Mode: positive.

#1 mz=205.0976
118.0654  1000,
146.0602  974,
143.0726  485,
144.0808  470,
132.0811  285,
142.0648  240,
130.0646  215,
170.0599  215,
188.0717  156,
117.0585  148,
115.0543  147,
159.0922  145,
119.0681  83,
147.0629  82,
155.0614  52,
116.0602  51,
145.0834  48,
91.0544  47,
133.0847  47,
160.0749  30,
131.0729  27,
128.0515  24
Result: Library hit: Tryptophan; C11H12N2O2; [M+H]+; NC(Cc1c[nH]c2ccccc12)C(=O)O. tR 55 s.
Fragment ions: 91.0544 = C7H7+; 115.0543 = C9H7+ (C2H6N2O2 lost); 117.0585 = C8H7N+•; 118.0654 = C8H8N+ (C3H5NO2 lost); 130.0646 = C9H8N+ indolylmethyl (quinolinium); 132.0811 = C9H10N+ (C2H3NO2 lost); 142.0648 = C10H8N+ (CH5NO2 lost); 143.0726 = C10H9N+•; 144.0808 = C10H10N+ (CH3NO2 lost); 146.0602 = C9H8NO+ (C2H5NO lost); 159.0922 = C10H11N2+ tryptophan immonium; 170.0599 = C11H8NO+ (H2O + NH3 lost); 188.0717 = C11H10NO2+ (NH3 lost)

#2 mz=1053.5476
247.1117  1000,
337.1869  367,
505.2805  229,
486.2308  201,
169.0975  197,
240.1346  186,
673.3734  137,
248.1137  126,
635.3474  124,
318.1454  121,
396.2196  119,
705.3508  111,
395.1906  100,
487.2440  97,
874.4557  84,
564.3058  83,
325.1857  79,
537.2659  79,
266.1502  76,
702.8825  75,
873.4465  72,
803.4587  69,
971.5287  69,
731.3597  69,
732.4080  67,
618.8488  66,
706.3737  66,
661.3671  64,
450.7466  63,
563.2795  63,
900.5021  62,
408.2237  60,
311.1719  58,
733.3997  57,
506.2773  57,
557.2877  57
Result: Unassigned. tR 242 s.

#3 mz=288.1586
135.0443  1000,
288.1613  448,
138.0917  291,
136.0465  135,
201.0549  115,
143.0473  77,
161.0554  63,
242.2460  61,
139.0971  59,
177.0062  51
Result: Level 2: Piperanine | C17H21NO3 | [M+H]+ | c1c(CCC=CC(=O)N2CCCCC2)ccc2c1OCO2. tR 356 s.
Fragment ions: 135.0443 = C8H7O2+ methylenedioxybenzyl or methoxybenzoyl; 138.0917 = C8H12NO+; 288.1613 = precursor

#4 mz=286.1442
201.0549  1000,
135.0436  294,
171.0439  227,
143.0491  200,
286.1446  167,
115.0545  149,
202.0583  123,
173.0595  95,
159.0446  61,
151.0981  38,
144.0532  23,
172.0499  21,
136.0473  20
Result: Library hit: Piperine; C17H19NO3; [M+H]+; O=C(C=CC=Cc1ccc2c(c1)OCO2)N1CCCCC1. tR 361 s.
Fragment ions: 115.0545 = C9H7+; 135.0436 = C8H7O2+; 143.0491 = C10H7O+; 159.0446 = C10H7O2+; 171.0439 = C11H7O2+; 173.0595 = C11H9O2+; 201.0549 = C12H9O3+ (C5H11N lost); 286.1446 = precursor

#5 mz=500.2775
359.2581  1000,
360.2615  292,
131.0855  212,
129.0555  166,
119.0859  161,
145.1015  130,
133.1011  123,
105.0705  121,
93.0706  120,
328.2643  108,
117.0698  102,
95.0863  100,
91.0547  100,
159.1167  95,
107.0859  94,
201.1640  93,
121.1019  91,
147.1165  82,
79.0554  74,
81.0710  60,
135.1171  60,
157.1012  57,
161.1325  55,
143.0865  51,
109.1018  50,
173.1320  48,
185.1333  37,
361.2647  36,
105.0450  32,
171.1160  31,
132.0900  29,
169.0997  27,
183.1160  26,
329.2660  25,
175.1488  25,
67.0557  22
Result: lysophosphatidylethanolamine; LPE 20:5; C25H42NO7P; [M+H]+. tR 386 s.
Fragment ions: 79.0554 = C6H7+; 81.0710 = C6H9+; 91.0547 = C7H7+; 93.0706 = C7H9+; 95.0863 = C7H11+; 105.0705 = C8H9+; 107.0859 = C8H11+; 109.1018 = C8H13+; 117.0698 = C9H9+; 119.0859 = C9H11+; 121.1019 = C9H13+; 129.0555 = C6H9O3+; 131.0855 = C10H11+; 133.1011 = C10H13+; 135.1171 = C10H15+; 143.0865 = C11H11+; 145.1015 = C11H13+; 147.1165 = C11H15+; 157.1012 = C12H13+; 159.1167 = C12H15+; 161.1325 = C12H17+; 173.1320 = C13H17+; 201.1640 = C15H21+; 328.2643 = C22H34NO+; 359.2581 = C23H35O3+

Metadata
Source given for the study: food metagenome
Instrument: maXis
Method: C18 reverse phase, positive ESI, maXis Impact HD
Extract: ethanol-water
Material: food
Project: GFOP - Food - Plate1-26;28
